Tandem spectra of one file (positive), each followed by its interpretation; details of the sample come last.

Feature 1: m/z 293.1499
123.0805: 6 (C8H11O+); 136.0757: 3 (C8H10NO+); 142.9988: 4; 205.0981: 3 (C11H13N2O2+ (loss of C4H8O2)); 243.1134: 6 (C14H15N2O2+ (loss of CH6O2));
247.1449: 5 (C14H19N2O2+ (loss of CH2O2)); 261.1246: 5 (C14H17N2O3+ (loss of CH4O)); 275.1035: 9; 275.1396: 16 (C15H19N2O3+ (loss of H2O)); 293.1512: 100 (precursor)
Result: The ion is C15H21N2O4+. RT 3.1 min.
Possible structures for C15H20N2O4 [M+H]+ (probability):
  0.14 Epiderstatin, CC1CC(C)C(O)=NC1=CC(=O)CC1CC(=O)N=C(O)C1
  0.86 not listed

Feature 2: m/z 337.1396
85.0287: 6 (C4H5O2+); 273.1239: 9 (C15H17N2O3+ (loss of CH2O2 + H2O)); 277.1179: 9 (C14H17N2O4+ (loss of C2H4O2)); 291.1340: 8 (C15H19N2O4+ (loss of CH2O2)); 305.1138: 7 (C15H17N2O5+ (loss of CH4O));
319.1293: 37 (C16H19N2O5+ (loss of H2O)); 319.1662: 11; 320.1180: 11; 320.1585: 6; 337.1403: 100 (precursor)
Result: The ion is C16H21N2O6+. RT 3.1 min.

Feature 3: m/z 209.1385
89.0599: 100 (C4H9O2+); 100.0754: 5; 103.0750: 7 (C5H11O2+); 123.0806: 12 (C8H11O+ (loss of CH10O4)); 133.0861: 28 (C6H13O3+ (loss of C3H8O2));
147.0804: 8; 163.0864: 8; 181.0978: 8; 191.0811: 11; 191.1164: 18
Result: Ion C9H21O5+, likely [M+H]+ of C9H20O5; structure open. RT 3.1 min.

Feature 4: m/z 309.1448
123.0791: 6; 247.1448: 5 (C14H19N2O2+ (loss of CH2O3)); 249.1234: 6 (C13H17N2O3+ (loss of C2H4O2)); 259.1083: 4 (C14H15N2O3+ (loss of CH6O2)); 273.1235: 9 (C15H17N2O3+ (loss of 2 H2O));
277.1189: 8 (C14H17N2O4+ (loss of CH4O)); 291.0983: 11; 291.1346: 25 (C15H19N2O4+ (loss of H2O)); 292.1208: 7; 309.1456: 100 (precursor)
Result: The ion is C15H21N2O5+. RT 3.2 min.

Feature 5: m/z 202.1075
85.0286: 8 (C4H5O2+); 107.0492: 7 (C7H7O+ (loss of C2H9NO3)); 121.0649: 29 (C8H9O+ (loss of CH7NO3)); 125.0599: 9 (C7H9O2+ (loss of C2H7NO2)); 128.0707: 6 (C6H10NO2+ (loss of C3H6O2));
139.0755: 8 (C8H11O2+ (loss of CH5NO2)); 149.0599: 48 (C9H9O2+ (loss of 2 H2O + NH3)); 167.0705: 18 (C9H11O3+ (loss of H2O + NH3)); 185.0809: 100 (C9H13O4+ (loss of NH3)); 202.1072: 13 (precursor)
Result: The ion is C9H16NO4+. May be an in-source fragment. RT 3.2 min.

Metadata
Mass spectrometer: Q Exactive
Preparation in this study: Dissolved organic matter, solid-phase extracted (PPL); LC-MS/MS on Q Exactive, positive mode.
Method: Q Exactive, positive mode, MS2
Material: dissolved organic matter
Data set: DOM Interlab-LCMS Lab1
Keywords: DOM, Interlab compariso
Accession: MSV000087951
